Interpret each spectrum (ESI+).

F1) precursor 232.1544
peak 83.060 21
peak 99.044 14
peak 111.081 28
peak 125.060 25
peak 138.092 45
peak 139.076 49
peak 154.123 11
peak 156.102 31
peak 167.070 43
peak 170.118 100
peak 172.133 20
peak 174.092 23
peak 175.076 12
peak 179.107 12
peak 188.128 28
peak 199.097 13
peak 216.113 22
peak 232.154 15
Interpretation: Composition C11H22NO4+; not identified further. (p = 0.99). Elutes at 2.3 min.
Annotated peaks: m/z 232.154 precursor; m/z 188.128 C9H18NO3+ (loss of C2H4O); m/z 179.107 C11H15O2+ (loss of 2 H2O + NH3); m/z 172.133 C9H18NO2+ (loss of C2H4O2); m/z 170.118 C9H16NO2+ (loss of C2H6O2); m/z 156.102 C8H14NO2+ (loss of C3H8O2); m/z 154.123 C9H16NO+ (loss of C2H6O3); m/z 139.076 C8H11O2+ (loss of C3H11NO2); m/z 138.092 C8H12NO+ (loss of C3H10O3); m/z 125.060 C7H9O2+ (loss of C4H13NO2); m/z 111.081 C7H11O+ (loss of C4H11NO3); m/z 99.044 C5H7O2+ (loss of C6H15NO2)

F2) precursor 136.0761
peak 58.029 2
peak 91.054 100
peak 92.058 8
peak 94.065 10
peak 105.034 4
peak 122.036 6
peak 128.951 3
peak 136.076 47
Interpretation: Composition C8H10NO+; not identified further. Class: Benzene and substituted derivatives. Possibly formed in the source. (p = 0.99). Elutes at 2.0 min.
Annotated peaks: m/z 136.076 precursor; m/z 94.065 C6H8N+ (loss of C2H2O); m/z 91.054 C7H7+ (loss of CH3NO)

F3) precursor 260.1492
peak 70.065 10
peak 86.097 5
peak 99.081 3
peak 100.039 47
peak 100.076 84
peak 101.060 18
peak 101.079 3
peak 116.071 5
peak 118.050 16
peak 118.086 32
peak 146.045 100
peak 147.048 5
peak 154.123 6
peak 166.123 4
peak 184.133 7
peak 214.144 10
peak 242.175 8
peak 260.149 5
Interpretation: Ion C12H22NO5+, likely [M+H]+ of C12H21NO5; structure open. Class: Carboxylic acids and derivatives. (p = 0.93). Elutes at 2.1 min.
Annotated peaks: m/z 260.149 precursor; m/z 214.144 C11H20NO3+ (loss of CH2O2); m/z 184.133 C10H18NO2+ (loss of C2H4O3); m/z 166.123 C10H16NO+ (loss of C2H6O4); m/z 154.123 C9H16NO+ (loss of C3H6O4); m/z 146.045 C5H8NO4+ (loss of C7H14O); m/z 118.086 C5H12NO2+ (loss of C7H10O3); m/z 118.050 C4H8NO3+ (loss of C8H14O2); m/z 116.071 C5H10NO2+ (loss of C7H12O3); m/z 101.060 C5H9O2+ (loss of C7H13NO3); m/z 100.076 C5H10NO+ (loss of C7H12O4); m/z 100.039 C4H6NO2+ (loss of C8H16O3); m/z 86.097 C5H12N+ (loss of C7H10O5); m/z 70.065 C4H8N+ (loss of C8H14O5)

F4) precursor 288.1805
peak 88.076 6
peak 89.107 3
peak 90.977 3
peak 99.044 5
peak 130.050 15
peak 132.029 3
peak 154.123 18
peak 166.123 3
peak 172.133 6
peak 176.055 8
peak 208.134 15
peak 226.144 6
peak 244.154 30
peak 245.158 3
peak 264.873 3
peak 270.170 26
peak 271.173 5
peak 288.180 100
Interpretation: Tentative composition C14H26NO5+. (p = 0.81). Elutes at 1.8 min.
Annotated peaks: m/z 288.180 precursor; m/z 270.170 C14H24NO4+ (loss of H2O); m/z 244.154 C12H22NO4+ (loss of C2H4O); m/z 226.144 C12H20NO3+ (loss of C2H6O2); m/z 208.134 C12H18NO2+ (loss of C2H8O3); m/z 176.055 C6H10NO5+ (loss of C8H16); m/z 172.133 C9H18NO2+ (loss of C5H8O3); m/z 166.123 C10H16NO+ (loss of C4H10O4); m/z 154.123 C9H16NO+ (loss of C5H10O4); m/z 132.029 C4H6NO4+ (loss of C10H20O); m/z 130.050 C5H8NO3+ (loss of C9H18O2); m/z 99.044 C5H7O2+ (loss of C9H19NO3); m/z 88.076 C4H10NO+

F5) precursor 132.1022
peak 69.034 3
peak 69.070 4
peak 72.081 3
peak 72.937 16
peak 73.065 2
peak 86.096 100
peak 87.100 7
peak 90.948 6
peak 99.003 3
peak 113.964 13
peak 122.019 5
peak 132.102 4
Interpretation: Ion C6H14NO2+, likely [M+H]+ of C6H13NO2; structure open. (p = 0.99). Elutes at 1.7 min.
Structure candidates for C6H13NO2 [M+H]+, most likely first: 0.23 Leucine, CC(C)CC(N)C(=O)O; 0.12 Isoleucine, CCC(C)C(N)C(=O)O; 0.05 Norleucine, CCCCC(N)C(=O)O; 0.60 other
Annotated peaks: m/z 132.102 precursor; m/z 86.096 C5H12N+ (loss of CH2O2); m/z 69.070 C5H9+ (loss of CH5NO2)

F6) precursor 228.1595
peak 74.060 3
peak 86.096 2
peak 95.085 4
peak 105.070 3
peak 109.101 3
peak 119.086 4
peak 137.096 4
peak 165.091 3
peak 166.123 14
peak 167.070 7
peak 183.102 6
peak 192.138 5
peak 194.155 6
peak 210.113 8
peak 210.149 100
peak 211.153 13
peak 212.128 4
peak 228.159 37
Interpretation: Composition C12H22NO3+; not identified further. (p = 0.99). Elutes at 1.8 min.
Annotated peaks: m/z 228.159 precursor; m/z 212.128 C11H18NO3+ (loss of CH4); m/z 210.149 C12H20NO2+ (loss of H2O); m/z 192.138 C12H18NO+ (loss of 2 H2O); m/z 183.102 C10H15O3+ (loss of C2H7N); m/z 166.123 C10H16NO+ (loss of C2H6O2); m/z 95.085 C7H11+ (loss of C5H11NO3)

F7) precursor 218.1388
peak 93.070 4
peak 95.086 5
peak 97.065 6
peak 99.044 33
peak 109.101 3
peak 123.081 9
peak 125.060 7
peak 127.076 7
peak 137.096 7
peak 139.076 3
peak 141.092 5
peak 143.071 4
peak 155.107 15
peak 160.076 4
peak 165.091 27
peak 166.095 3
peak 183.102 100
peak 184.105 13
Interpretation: Composition C10H20NO4+; not identified further. (p = 1.00). Elutes at 2.2 min.
Annotated peaks: m/z 183.102 C10H15O3+ (loss of H2O + NH3); m/z 165.091 C10H13O2+ (loss of 2 H2O + NH3); m/z 155.107 C9H15O2+ (loss of CH5NO2); m/z 143.071 C7H11O3+ (loss of C3H9NO); m/z 141.092 C8H13O2+ (loss of C2H7NO2); m/z 137.096 C9H13O+ (loss of CH7NO3); m/z 127.076 C7H11O2+ (loss of C3H9NO2); m/z 125.060 C7H9O2+ (loss of C3H11NO2); m/z 123.081 C8H11O+ (loss of C2H9NO3); m/z 99.044 C5H7O2+ (loss of C5H13NO2); m/z 97.065 C6H9O+ (loss of C4H11NO3); m/z 95.086 C7H11+ (loss of C3H9NO4)

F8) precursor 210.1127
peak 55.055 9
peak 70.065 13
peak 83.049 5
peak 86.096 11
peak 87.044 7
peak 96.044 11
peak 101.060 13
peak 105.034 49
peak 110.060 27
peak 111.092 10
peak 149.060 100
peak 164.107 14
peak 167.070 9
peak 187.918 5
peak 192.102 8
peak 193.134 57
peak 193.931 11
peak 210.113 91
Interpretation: Composition C11H16NO3+; not identified further. (p = 0.98). Elutes at 1.7 min.
Annotated peaks: m/z 210.113 precursor; m/z 192.102 C11H14NO2+ (loss of H2O); m/z 167.070 C9H11O3+ (loss of C2H5N); m/z 164.107 C10H14NO+ (loss of CH2O2); m/z 149.060 C9H9O2+ (loss of C2H7NO); m/z 110.060 C6H8NO+ (loss of C5H8O2); m/z 105.034 C7H5O+ (loss of C4H11NO2); m/z 101.060 C5H9O2+ (loss of C6H7NO); m/z 96.044 C5H6NO+ (loss of C6H10O2); m/z 87.044 C4H7O2+ (loss of C7H9NO); m/z 86.096 C5H12N+ (loss of C6H4O3); m/z 83.049 C5H7O+ (loss of C6H9NO2); m/z 70.065 C4H8N+ (loss of C7H8O3); m/z 55.055 C4H7+ (loss of C7H9NO3)

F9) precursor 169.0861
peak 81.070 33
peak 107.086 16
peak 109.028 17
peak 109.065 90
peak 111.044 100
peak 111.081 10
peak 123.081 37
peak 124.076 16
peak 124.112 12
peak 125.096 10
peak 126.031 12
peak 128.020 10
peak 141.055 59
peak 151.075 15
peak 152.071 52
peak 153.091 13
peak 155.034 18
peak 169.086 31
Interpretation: Ion C9H13O3+, likely [M+H]+ of C9H12O3; structure open. (p = 0.89). Elutes at 2.0 min.
Annotated peaks: m/z 169.086 precursor; m/z 151.075 C9H11O2+ (loss of H2O); m/z 141.055 C7H9O3+ (loss of C2H4); m/z 126.031 C6H6O3+•; m/z 125.096 C8H13O+ (loss of CO2); m/z 123.081 C8H11O+ (loss of CH2O2); m/z 111.081 C7H11O+ (loss of C2H2O2); m/z 111.044 C6H7O2+ (loss of C3H6O); m/z 109.065 C7H9O+ (loss of C2H4O2); m/z 109.028 C6H5O2+ (loss of C3H8O); m/z 107.086 C8H11+ (loss of CH2O3); m/z 81.070 C6H9+ (loss of C3H4O3)

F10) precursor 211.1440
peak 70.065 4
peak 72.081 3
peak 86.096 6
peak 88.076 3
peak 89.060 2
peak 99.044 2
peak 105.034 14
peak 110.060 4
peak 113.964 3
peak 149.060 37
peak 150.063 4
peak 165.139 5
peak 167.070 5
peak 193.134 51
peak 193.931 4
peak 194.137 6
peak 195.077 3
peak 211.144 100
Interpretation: Composition C11H19N2O2+; not identified further. (p = 0.94). Elutes at 1.8 min.
Annotated peaks: m/z 211.144 precursor; m/z 193.134 C11H17N2O+ (loss of H2O); m/z 165.139 C10H17N2+ (loss of CH2O2); m/z 110.060 C6H8NO+ (loss of C5H11NO); m/z 105.034 C7H5O+ (loss of C4H14N2O); m/z 99.044 C5H7O2+ (loss of C6H12N2); m/z 88.076 C4H10NO+ (loss of C7H9NO); m/z 86.096 C5H12N+ (loss of C6H7NO2); m/z 72.081 C4H10N+ (loss of C7H9NO2); m/z 70.065 C4H8N+ (loss of C7H11NO2)

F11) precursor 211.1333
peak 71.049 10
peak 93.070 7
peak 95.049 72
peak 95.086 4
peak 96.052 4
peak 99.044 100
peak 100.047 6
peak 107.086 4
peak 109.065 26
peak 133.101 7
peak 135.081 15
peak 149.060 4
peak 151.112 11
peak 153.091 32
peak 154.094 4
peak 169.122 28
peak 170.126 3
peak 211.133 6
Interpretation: Composition C12H19O3+; not identified further. (p = 1.00). Elutes at 2.3 min.
Annotated peaks: m/z 211.133 precursor; m/z 169.122 C10H17O2+ (loss of C2H2O); m/z 153.091 C9H13O2+ (loss of C3H6O); m/z 151.112 C10H15O+ (loss of C2H4O2); m/z 149.060 C9H9O2+ (loss of C3H10O); m/z 135.081 C9H11O+ (loss of C3H8O2); m/z 133.101 C10H13+ (loss of C2H6O3); m/z 109.065 C7H9O+ (loss of C5H10O2); m/z 99.044 C5H7O2+ (loss of C7H12O); m/z 95.086 C7H11+ (loss of C5H8O3); m/z 95.049 C6H7O+ (loss of C6H12O2); m/z 93.070 C7H9+ (loss of C5H10O3); m/z 71.049 C4H7O+ (loss of C8H12O2)

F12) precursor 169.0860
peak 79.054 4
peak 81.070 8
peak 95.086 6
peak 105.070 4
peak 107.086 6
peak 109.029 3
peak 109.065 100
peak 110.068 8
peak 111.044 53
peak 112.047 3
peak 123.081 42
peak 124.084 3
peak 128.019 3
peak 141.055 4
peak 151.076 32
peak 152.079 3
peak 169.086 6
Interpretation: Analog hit: 4-hydroxy-3-methylbenzoic acid | Cc1cc(C(=O)O)ccc1O | [M+H]+ | delta +16.0313 | +CH4. So [M+H]+ of C9H12O3. The link is tentative. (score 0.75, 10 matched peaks). Elutes at 1.8 min.
Annotated peaks: m/z 169.086 precursor; m/z 151.076 C9H11O2+ (loss of H2O); m/z 123.081 C8H11O+ (loss of CH2O2); m/z 111.044 C6H7O2+ (loss of C3H6O); m/z 109.065 C7H9O+ (loss of C2H4O2); m/z 107.086 C8H11+ (loss of CH2O3); m/z 95.086 C7H11+ (loss of C2H2O3); m/z 81.070 C6H9+ (loss of C3H4O3); m/z 79.054 C6H7+ (loss of C3H6O3)

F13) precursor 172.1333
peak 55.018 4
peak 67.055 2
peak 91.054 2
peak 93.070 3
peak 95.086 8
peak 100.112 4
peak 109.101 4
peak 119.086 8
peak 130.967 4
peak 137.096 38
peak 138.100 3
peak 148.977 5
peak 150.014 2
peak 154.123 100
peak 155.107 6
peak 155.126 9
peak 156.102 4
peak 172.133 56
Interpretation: Putatively gabapentin (C9H17NO2, [M+H]+): NCC1(CC(=O)O)CCCCC1. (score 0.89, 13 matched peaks). Elutes at 1.8 min.
Annotated peaks: m/z 172.133 precursor; m/z 155.107 C9H15O2+ (loss of NH3); m/z 154.123 C9H16NO+ (loss of H2O); m/z 137.096 C9H13O+ (loss of H2O + NH3); m/z 119.086 C9H11+ (loss of 2 H2O + NH3); m/z 109.101 C8H13+ (loss of CH5NO2); m/z 95.086 C7H11+ (loss of C2H7NO2); m/z 93.070 C7H9+ (loss of C2H9NO2); m/z 91.054 C7H7+ (loss of C2H11NO2); m/z 67.055 C5H7+ (loss of C4H11NO2); m/z 55.018 C3H3O+ (loss of C6H15NO)

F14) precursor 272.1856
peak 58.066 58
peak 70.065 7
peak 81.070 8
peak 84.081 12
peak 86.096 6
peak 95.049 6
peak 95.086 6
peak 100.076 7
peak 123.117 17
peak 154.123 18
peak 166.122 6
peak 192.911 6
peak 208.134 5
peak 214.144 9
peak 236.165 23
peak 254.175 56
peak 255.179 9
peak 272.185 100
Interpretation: Composition C14H26NO4+; not identified further. (p = 0.99). Elutes at 2.2 min.
Annotated peaks: m/z 272.185 precursor; m/z 254.175 C14H24NO3+ (loss of H2O); m/z 236.165 C14H22NO2+ (loss of 2 H2O); m/z 214.144 C11H20NO3+ (loss of C3H6O); m/z 208.134 C12H18NO2+ (loss of C2H8O2); m/z 166.122 C10H16NO+ (loss of C4H10O3); m/z 154.123 C9H16NO+ (loss of C5H10O3); m/z 123.117 C9H15+ (loss of C5H11NO4); m/z 100.076 C5H10NO+ (loss of C9H16O3); m/z 95.086 C7H11+ (loss of C7H15NO4); m/z 95.049 C6H7O+ (loss of C8H19NO3); m/z 86.096 C5H12N+ (loss of C9H14O4); m/z 84.081 C5H10N+ (loss of C9H16O4); m/z 81.070 C6H9+ (loss of C8H17NO4); m/z 70.065 C4H8N+; m/z 58.066 C3H8N+

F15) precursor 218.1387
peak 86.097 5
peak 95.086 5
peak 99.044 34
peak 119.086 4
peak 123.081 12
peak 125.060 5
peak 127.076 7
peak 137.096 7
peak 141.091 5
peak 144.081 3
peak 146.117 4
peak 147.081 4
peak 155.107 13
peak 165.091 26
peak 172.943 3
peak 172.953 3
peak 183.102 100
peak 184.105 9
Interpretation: Composition C10H20NO4+; not identified further. (p = 1.00). Elutes at 2.0 min.
Annotated peaks: m/z 183.102 C10H15O3+ (loss of H2O + NH3); m/z 165.091 C10H13O2+ (loss of 2 H2O + NH3); m/z 155.107 C9H15O2+ (loss of CH5NO2); m/z 141.091 C8H13O2+ (loss of C2H7NO2); m/z 137.096 C9H13O+ (loss of CH7NO3); m/z 127.076 C7H11O2+ (loss of C3H9NO2); m/z 125.060 C7H9O2+ (loss of C3H11NO2); m/z 123.081 C8H11O+ (loss of C2H9NO3); m/z 99.044 C5H7O2+ (loss of C5H13NO2); m/z 95.086 C7H11+ (loss of C3H9NO4)

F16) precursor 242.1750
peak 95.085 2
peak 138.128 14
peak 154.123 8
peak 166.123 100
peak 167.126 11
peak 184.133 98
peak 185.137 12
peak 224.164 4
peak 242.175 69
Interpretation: Ion C13H24NO3+, likely [M+H]+ of C13H23NO3; structure open. (p = 0.97). Elutes at 2.0 min.
Annotated peaks: m/z 242.175 precursor; m/z 184.133 C10H18NO2+ (loss of C3H6O); m/z 166.123 C10H16NO+ (loss of C3H8O2); m/z 154.123 C9H16NO+ (loss of C4H8O2); m/z 138.128 C9H16N+ (loss of C4H8O3)

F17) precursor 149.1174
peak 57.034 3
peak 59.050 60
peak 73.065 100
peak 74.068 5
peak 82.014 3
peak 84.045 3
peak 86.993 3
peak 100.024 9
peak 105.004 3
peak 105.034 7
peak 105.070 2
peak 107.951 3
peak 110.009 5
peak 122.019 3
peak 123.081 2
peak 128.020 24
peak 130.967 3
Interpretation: Ion C7H17O3+, likely [M+H]+ of C7H16O3; structure open. Class: Organooxygen compounds. (p = 0.98). Elutes at 1.8 min.
Annotated peaks: m/z 73.065 C4H9O+ (loss of C3H8O2); m/z 59.050 C3H7O+ (loss of C4H10O2)

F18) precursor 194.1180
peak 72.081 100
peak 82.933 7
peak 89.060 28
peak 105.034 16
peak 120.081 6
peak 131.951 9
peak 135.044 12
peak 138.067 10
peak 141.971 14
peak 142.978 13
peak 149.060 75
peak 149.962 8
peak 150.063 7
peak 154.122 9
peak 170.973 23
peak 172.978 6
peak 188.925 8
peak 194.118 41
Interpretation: Ion C11H16NO2+, likely [M+H]+ of C11H15NO2; structure open. Class: Benzene and substituted derivatives. (p = 0.92). Elutes at 1.7 min.
Structure candidates for C11H15NO2 [M+H]+, most likely first: 0.40 2-(Dimethylamino)ethyl benzoate, CN(C)CCOC(=O)c1ccccc1; 0.60 other
Annotated peaks: m/z 194.118 precursor; m/z 149.060 C9H9O2+ (loss of C2H7N); m/z 135.044 C8H7O2+ (loss of C3H9N); m/z 120.081 C8H10N+ (loss of C3H6O2); m/z 105.034 C7H5O+ (loss of C4H11NO); m/z 72.081 C4H10N+ (loss of C7H6O2)

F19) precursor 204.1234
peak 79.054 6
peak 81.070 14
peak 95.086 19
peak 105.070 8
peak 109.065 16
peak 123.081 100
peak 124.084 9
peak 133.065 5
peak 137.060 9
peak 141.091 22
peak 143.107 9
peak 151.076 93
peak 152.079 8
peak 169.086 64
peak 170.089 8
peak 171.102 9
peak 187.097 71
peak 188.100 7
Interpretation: Composition C9H18NO4+; not identified further. (p = 1.00). Elutes at 2.2 min.
Annotated peaks: m/z 187.097 C9H15O4+ (loss of NH3); m/z 169.086 C9H13O3+ (loss of H2O + NH3); m/z 151.076 C9H11O2+ (loss of 2 H2O + NH3); m/z 143.107 C8H15O2+ (loss of CH3NO2); m/z 141.091 C8H13O2+ (loss of CH5NO2); m/z 137.060 C8H9O2+ (loss of CH9NO2); m/z 133.065 C9H9O+ (loss of H9NO3); m/z 123.081 C8H11O+ (loss of CH7NO3); m/z 109.065 C7H9O+ (loss of C2H9NO3); m/z 105.070 C8H9+ (loss of CH9NO4); m/z 95.086 C7H11+ (loss of C2H7NO4); m/z 81.070 C6H9+ (loss of C3H9NO4); m/z 79.054 C6H7+ (loss of C3H11NO4)

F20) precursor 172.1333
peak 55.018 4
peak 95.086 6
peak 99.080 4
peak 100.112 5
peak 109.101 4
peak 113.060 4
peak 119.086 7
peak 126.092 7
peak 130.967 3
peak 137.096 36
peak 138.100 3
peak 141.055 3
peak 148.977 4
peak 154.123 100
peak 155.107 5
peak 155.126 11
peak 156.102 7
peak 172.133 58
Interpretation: Tentative: gabapentin (C9H17NO2, [M+H]+), C(=O)(O)CC1(CN)CCCCC1, or a close isomer. Class: Carboxylic acids and derivatives. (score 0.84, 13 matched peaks). Elutes at 2.1 min.
Annotated peaks: m/z 172.133 precursor; m/z 155.107 C9H15O2+ (loss of NH3); m/z 154.123 C9H16NO+ (loss of H2O); m/z 137.096 C9H13O+ (loss of H2O + NH3); m/z 119.086 C9H11+ (loss of 2 H2O + NH3); m/z 109.101 C8H13+ (loss of CH5NO2); m/z 95.086 C7H11+ (loss of C2H7NO2); m/z 55.018 C3H3O+ (loss of C6H15NO)

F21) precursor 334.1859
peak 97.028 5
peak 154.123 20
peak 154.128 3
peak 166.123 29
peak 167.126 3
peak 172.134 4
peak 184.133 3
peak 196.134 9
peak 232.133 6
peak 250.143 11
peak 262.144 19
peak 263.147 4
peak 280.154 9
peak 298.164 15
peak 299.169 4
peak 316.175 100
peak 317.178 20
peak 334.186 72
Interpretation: Ion C15H28NO7+, likely [M+H]+ of C15H27NO7; structure open. (p = 0.92). Elutes at 1.8 min.
Annotated peaks: m/z 334.186 precursor; m/z 316.175 C15H26NO6+ (loss of H2O); m/z 298.164 C15H24NO5+ (loss of 2 H2O); m/z 280.154 C15H22NO4+ (loss of 3 H2O); m/z 262.144 C15H20NO3+ (loss of H8O4); m/z 250.143 C14H20NO3+ (loss of CH8O4); m/z 232.133 C14H18NO2+ (loss of CH10O5); m/z 196.134 C11H18NO2+ (loss of C4H10O5); m/z 166.123 C10H16NO+ (loss of C5H12O6); m/z 154.123 C9H16NO+ (loss of C6H12O6); m/z 97.028 C5H5O2+

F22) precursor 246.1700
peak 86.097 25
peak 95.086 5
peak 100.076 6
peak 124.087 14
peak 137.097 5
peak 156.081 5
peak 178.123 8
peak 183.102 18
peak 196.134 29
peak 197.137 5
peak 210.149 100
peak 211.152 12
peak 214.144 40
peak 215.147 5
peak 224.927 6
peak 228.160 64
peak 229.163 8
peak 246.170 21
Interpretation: Composition C12H24NO4+; not identified further. (p = 1.00). Elutes at 1.9 min.
Annotated peaks: m/z 246.170 precursor; m/z 228.160 C12H22NO3+ (loss of H2O); m/z 214.144 C11H20NO3+ (loss of CH4O); m/z 210.149 C12H20NO2+ (loss of 2 H2O); m/z 196.134 C11H18NO2+ (loss of CH6O2); m/z 183.102 C10H15O3+ (loss of C2H9NO); m/z 178.123 C11H16NO+ (loss of CH8O3); m/z 137.097 C9H13O+ (loss of C3H11NO3); m/z 100.076 C5H10NO+ (loss of C7H14O3); m/z 95.086 C7H11+ (loss of C5H13NO4); m/z 86.097 C5H12N+ (loss of C7H12O4)

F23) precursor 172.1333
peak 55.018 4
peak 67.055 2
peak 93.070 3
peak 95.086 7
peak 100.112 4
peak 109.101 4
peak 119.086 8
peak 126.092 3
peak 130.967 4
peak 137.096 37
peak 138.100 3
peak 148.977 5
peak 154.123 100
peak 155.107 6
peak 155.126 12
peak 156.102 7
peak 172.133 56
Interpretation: Neutral formula C9H17NO2 ([M+H]+); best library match gabapentin, SMILES NCC1(CC(=O)O)CCCCC1. No standard was run, so an isomer is possible. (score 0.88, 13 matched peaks). Elutes at 2.0 min.
Annotated peaks: m/z 172.133 precursor; m/z 155.107 C9H15O2+ (loss of NH3); m/z 154.123 C9H16NO+ (loss of H2O); m/z 137.096 C9H13O+ (loss of H2O + NH3); m/z 119.086 C9H11+ (loss of 2 H2O + NH3); m/z 109.101 C8H13+ (loss of CH5NO2); m/z 95.086 C7H11+ (loss of C2H7NO2); m/z 93.070 C7H9+ (loss of C2H9NO2); m/z 67.055 C5H7+ (loss of C4H11NO2); m/z 55.018 C3H3O+ (loss of C6H15NO)

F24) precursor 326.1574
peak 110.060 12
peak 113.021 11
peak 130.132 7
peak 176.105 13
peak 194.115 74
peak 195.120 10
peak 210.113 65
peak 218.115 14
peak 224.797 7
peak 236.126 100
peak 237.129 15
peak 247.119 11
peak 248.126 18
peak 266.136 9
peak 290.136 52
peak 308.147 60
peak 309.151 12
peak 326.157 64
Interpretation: Ion C14H25NNaO6+, likely [M+Na]+ of C14H25NO6; structure open. (p = 0.94). Elutes at 1.7 min.
Structure candidates for C14H25NO6 [M+Na]+, most likely first: 0.29 CC(C)CC1CC(=O)N(CC2(O)OCC(O)C(O)C2O)C1; 0.71 other
Annotated peaks: m/z 326.157 precursor; m/z 308.147 C14H23NNaO5+ (loss of H2O); m/z 266.136 C12H21NNaO4+ (loss of C2H4O2); m/z 248.126 C12H19NNaO3+ (loss of C2H6O3); m/z 247.119 C11H19O6+ (loss of C3H6NNa); m/z 236.126 C11H19NNaO3+ (loss of C3H6O3); m/z 218.115 C11H17NNaO2+ (loss of C3H8O4); m/z 210.113 C11H16NO3+ (loss of C3H9NaO3); m/z 194.115 C9H17NNaO2+ (loss of C5H8O4); m/z 176.105 C9H15NNaO+ (loss of C5H10O5); m/z 113.021 C3H6NaO3+; m/z 110.060 C6H8NO+

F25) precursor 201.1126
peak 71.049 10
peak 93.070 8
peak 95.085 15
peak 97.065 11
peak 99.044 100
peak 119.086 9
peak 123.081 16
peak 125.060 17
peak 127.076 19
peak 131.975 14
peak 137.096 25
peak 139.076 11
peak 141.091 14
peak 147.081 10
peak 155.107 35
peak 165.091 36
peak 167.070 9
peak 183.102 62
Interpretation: Composition C10H17O4+; not identified further. (p = 1.00). Elutes at 1.9 min.
Annotated peaks: m/z 183.102 C10H15O3+ (loss of H2O); m/z 167.070 C9H11O3+ (loss of CH6O); m/z 165.091 C10H13O2+ (loss of 2 H2O); m/z 155.107 C9H15O2+ (loss of CH2O2); m/z 147.081 C10H11O+ (loss of 3 H2O); m/z 141.091 C8H13O2+ (loss of C2H4O2); m/z 139.076 C8H11O2+ (loss of C2H6O2); m/z 137.096 C9H13O+ (loss of CH2O2 + H2O); m/z 127.076 C7H11O2+ (loss of C3H6O2); m/z 125.060 C7H9O2+ (loss of C3H8O2); m/z 123.081 C8H11O+ (loss of C2H6O3); m/z 119.086 C9H11+ (loss of CH6O4); m/z 99.044 C5H7O2+ (loss of C5H10O2); m/z 97.065 C6H9O+ (loss of C4H8O3); m/z 95.085 C7H11+ (loss of C3H6O4); m/z 93.070 C7H9+ (loss of C3H8O4); m/z 71.049 C4H7O+ (loss of C6H10O3)

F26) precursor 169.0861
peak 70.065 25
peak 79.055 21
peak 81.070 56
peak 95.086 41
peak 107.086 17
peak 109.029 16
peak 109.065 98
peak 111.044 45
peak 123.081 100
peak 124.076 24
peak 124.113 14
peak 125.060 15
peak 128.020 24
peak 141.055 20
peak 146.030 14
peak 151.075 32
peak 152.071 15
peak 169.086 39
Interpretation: Formula only (level 4): ion C9H13O3+; adduct uncertain. Elutes at 1.7 min.
Annotated peaks: m/z 169.086 precursor; m/z 151.075 C9H11O2+ (loss of H2O); m/z 141.055 C7H9O3+ (loss of C2H4); m/z 125.060 C7H9O2+ (loss of C2H4O); m/z 123.081 C8H11O+ (loss of CH2O2); m/z 111.044 C6H7O2+ (loss of C3H6O); m/z 109.065 C7H9O+ (loss of C2H4O2); m/z 109.029 C6H5O2+ (loss of C3H8O); m/z 107.086 C8H11+ (loss of CH2O3); m/z 95.086 C7H11+ (loss of C2H2O3); m/z 81.070 C6H9+ (loss of C3H4O3); m/z 79.055 C6H7+ (loss of C3H6O3)

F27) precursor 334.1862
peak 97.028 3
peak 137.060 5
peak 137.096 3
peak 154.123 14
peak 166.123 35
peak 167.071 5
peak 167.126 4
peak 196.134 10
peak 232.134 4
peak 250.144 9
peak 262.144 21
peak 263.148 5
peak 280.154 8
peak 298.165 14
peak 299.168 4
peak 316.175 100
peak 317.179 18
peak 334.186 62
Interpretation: Ion C15H28NO7+, likely [M+H]+ of C15H27NO7; structure open. (p = 0.92). Elutes at 1.9 min.
Annotated peaks: m/z 334.186 precursor; m/z 316.175 C15H26NO6+ (loss of H2O); m/z 298.165 C15H24NO5+ (loss of 2 H2O); m/z 280.154 C15H22NO4+ (loss of 3 H2O); m/z 262.144 C15H20NO3+ (loss of H8O4); m/z 250.144 C14H20NO3+ (loss of CH8O4); m/z 196.134 C11H18NO2+ (loss of C4H10O5); m/z 167.071 C9H11O3+ (loss of C6H17NO4); m/z 166.123 C10H16NO+ (loss of C5H12O6); m/z 154.123 C9H16NO+ (loss of C6H12O6); m/z 137.060 C8H9O2+ (loss of C7H19NO5)

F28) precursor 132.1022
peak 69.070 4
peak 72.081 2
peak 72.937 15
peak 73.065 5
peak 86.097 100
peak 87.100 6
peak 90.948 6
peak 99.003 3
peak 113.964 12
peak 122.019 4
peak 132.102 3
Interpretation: Ion C6H14NO2+, likely [M+H]+ of C6H13NO2; structure open. Class: Carboxylic acids and derivatives. (p = 0.99). Elutes at 1.9 min.
Structure candidates for C6H13NO2 [M+H]+, most likely first: 0.11 Leucine, CC(C)CC(N)C(=O)O; 0.11 Isoleucine, CCC(C)C(N)C(=O)O; 0.05 Norleucine, CCCCC(N)C(=O)O; 0.73 other
Annotated peaks: m/z 132.102 precursor; m/z 86.097 C5H12N+ (loss of CH2O2); m/z 73.065 C4H9O+ (loss of C2H5NO); m/z 69.070 C5H9+ (loss of CH5NO2)

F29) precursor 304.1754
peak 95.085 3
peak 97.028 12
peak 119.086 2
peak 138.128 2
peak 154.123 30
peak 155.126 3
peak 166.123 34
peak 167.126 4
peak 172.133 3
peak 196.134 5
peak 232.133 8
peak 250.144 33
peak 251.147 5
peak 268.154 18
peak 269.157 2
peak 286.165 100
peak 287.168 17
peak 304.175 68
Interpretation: Ion C14H26NO6+, likely [M+H]+ of C14H25NO6; structure open. (p = 1.00). Elutes at 1.8 min.
Structure candidates for C14H25NO6 [M+H]+, most likely first: 0.14 O=C(O)CC1(CNCC2(O)OCC(O)C2O)CCCCC1 (in silico); 0.03 CC(C)CC1CC(=O)N(CC2(O)OCC(O)C(O)C2O)C1; 0.83 other
Annotated peaks: m/z 304.175 precursor; m/z 286.165 C14H24NO5+ (loss of H2O); m/z 268.154 C14H22NO4+ (loss of 2 H2O); m/z 250.144 C14H20NO3+ (loss of 3 H2O); m/z 232.133 C14H18NO2+ (loss of H8O4); m/z 196.134 C11H18NO2+ (loss of C3H8O4); m/z 166.123 C10H16NO+ (loss of C4H10O5); m/z 154.123 C9H16NO+ (loss of C5H10O5); m/z 97.028 C5H5O2+

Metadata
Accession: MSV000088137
